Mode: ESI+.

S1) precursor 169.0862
109.0651 (100, C7H9O+), 123.0807 (47), 81.0701 (32, C6H9+), 111.0445 (29, C6H7O2+), 169.0866 (23, precursor), 127.0757 (18, C7H11O2+), 123.1170 (15), 146.0300 (10), 151.0754 (8, C9H11O2+), 95.0856 (8, C7H11+), 69.0339 (6, C4H5O+), 128.0200 (6), 85.0286 (6, C4H5O2+), 118.0352 (5), 99.0807 (5, C6H11O+), 146.0109 (4), 141.0913 (4, C8H13O2+)
Interpretation: Composition C9H13O3+; not identified further. (p = 1.00). RT 4.0 min.

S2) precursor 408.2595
97.0650 (100, C6H9O+), 99.0442 (44, C5H7O2+), 113.0604 (33, C6H9O2+), 101.0598 (32, C5H9O2+), 95.0857 (28, C7H11+), 123.0805 (26), 109.0650 (22, C7H9O+), 55.0548 (22, C4H7+), 115.0759 (18, C6H11O2+), 57.0340 (18, C3H5O+), 111.0803 (14, C7H11O+), 71.0496 (13, C4H7O+), 73.0651 (12, C4H9O+), 69.0702 (12, C5H9+), 59.0497 (11, C3H7O+), 169.0864 (10, C9H13O3+), 137.0967 (9, C9H13O+), 83.0493 (9, C5H7O+)
Interpretation: Ion C19H38NO8+, likely [M+NH4]+ of C19H34O8; structure open. (p = 0.94). RT 4.0 min.

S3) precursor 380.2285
97.0650 (100, C6H9O+), 99.0442 (96, C5H7O2+), 163.1120 (80, C11H15O+), 113.0600 (49, C6H9O2+), 111.0809 (37, C7H11O+), 123.0806 (35), 57.0340 (30, C3H5O+), 101.0598 (29, C5H9O2+), 115.0756 (26, C6H11O2+), 95.0857 (25, C7H11+), 59.0497 (23, C3H7O+), 69.0703 (19, C5H9+), 55.0548 (18, C4H7+), 137.0966 (16, C9H13O+), 71.0495 (13, C4H7O+), 73.0651 (13, C4H9O+), 231.1381 (12, C15H19O2+), 285.1121 (12)
Interpretation: Ion C17H34NO8+, likely [M+NH4]+ of C17H30O8; structure open. (p = 0.97). RT 4.0 min.

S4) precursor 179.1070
179.1071 (100, precursor), 137.0966 (83, C9H13O+), 136.0885 (23, C9H12O+•), 121.1011 (9, C9H13+), 135.0806 (7, C9H11O+), 161.0965 (6, C11H13O+)
Interpretation: Composition C11H15O2+; not identified further. (p = 1.00). RT 4.0 min.

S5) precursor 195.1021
149.0965 (100, C10H13O+), 195.1022 (70, precursor), 135.0808 (63, C9H11O+), 167.1071 (52, C10H15O2+), 177.0915 (51, C11H13O2+), 150.0999 (18), 119.0859 (16, C9H11+), 107.0858 (15, C8H11+), 163.0756 (15, C10H11O2+), 155.0705 (10, C8H11O3+), 136.0840 (9), 137.0600 (9, C8H9O2+), 168.1100 (9), 178.0951 (9), 167.0705 (8, C9H11O3+), 117.0701 (8, C9H9+), 91.0544 (8, C7H7+), 159.0809 (8, C11H11O+)
Interpretation: Ion C11H15O3+, likely [M+H]+ of C11H14O3; structure open. (p = 0.82). RT 4.0 min.

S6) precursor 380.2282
97.0650 (100, C6H9O+), 99.0442 (81, C5H7O2+), 113.0599 (66, C6H9O2+), 111.0806 (47, C7H11O+), 123.0807 (43), 57.0341 (38, C3H5O+), 231.1383 (37, C15H19O2+), 101.0599 (35, C5H9O2+), 55.0549 (29, C4H7+), 71.0497 (26, C4H7O+), 59.0497 (22, C3H7O+), 69.0703 (20, C5H9+), 115.0755 (20, C6H11O2+), 95.0857 (18, C7H11+), 73.0651 (17, C4H9O+), 93.0701 (17, C7H9+), 119.0861 (16, C9H11+), 83.0493 (15, C5H7O+)
Interpretation: Ion C17H34NO8+, likely [M+NH4]+ of C17H30O8; structure open. (p = 0.96). RT 4.0 min.

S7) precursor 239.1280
105.0338 (100, C7H5O+), 59.0497 (96, C3H7O+), 163.0757 (77, C10H11O2+), 106.0369 (5), 164.0791 (5), 57.0340 (4, C3H5O+)
Interpretation: Ion C13H19O4+, likely [M+H]+ of C13H18O4; structure open. Likely class: Benzene and substituted derivatives. (p = 0.99). RT 4.0 min.
Chance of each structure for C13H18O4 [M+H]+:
  1-(1-hydroxypropan-2-yloxy)propan-2-yl benzoate, CC(CO)OCC(C)OC(=O)c1ccccc1, p=5%
  3-(3-hydroxypropoxy)propyl benzoate, O=C(OCCCOCCCO)c1ccccc1, p=4%
  1-(2-hydroxypropoxy)propan-2-yl benzoate, CC(O)COCC(C)OC(=O)c1ccccc1, p=3%
  other, p=88%

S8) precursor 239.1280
105.0337 (100, C7H5O+), 59.0497 (90, C3H7O+), 163.0756 (72, C10H11O2+), 164.0789 (19), 106.0371 (16), 60.0530 (7), 57.0339 (6, C3H5O+)
Interpretation: Ion C13H19O4+, likely [M+H]+ of C13H18O4; structure open. Likely class: Benzene and substituted derivatives. (p = 0.98). RT 4.0 min.
Chance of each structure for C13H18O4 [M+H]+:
  1-(1-hydroxypropan-2-yloxy)propan-2-yl benzoate, CC(CO)OCC(C)OC(=O)c1ccccc1, p=5%
  3-(3-hydroxypropoxy)propyl benzoate, O=C(OCCCOCCCO)c1ccccc1, p=4%
  1-(2-hydroxypropoxy)propan-2-yl benzoate, CC(O)COCC(C)OC(=O)c1ccccc1, p=3%
  other, p=88%

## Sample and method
Organism or sample type: Homo sapiens
Acquired on: Q Exactive
Preparation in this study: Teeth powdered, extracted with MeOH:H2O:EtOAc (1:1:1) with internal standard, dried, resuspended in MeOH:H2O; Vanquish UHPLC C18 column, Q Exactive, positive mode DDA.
Treatment: peroxymonosulfate bleaching
Method: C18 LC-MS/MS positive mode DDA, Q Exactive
Material: tooth crown (enamel and dentin)
Dataset: phase 3 300 human teeth samples
Tags: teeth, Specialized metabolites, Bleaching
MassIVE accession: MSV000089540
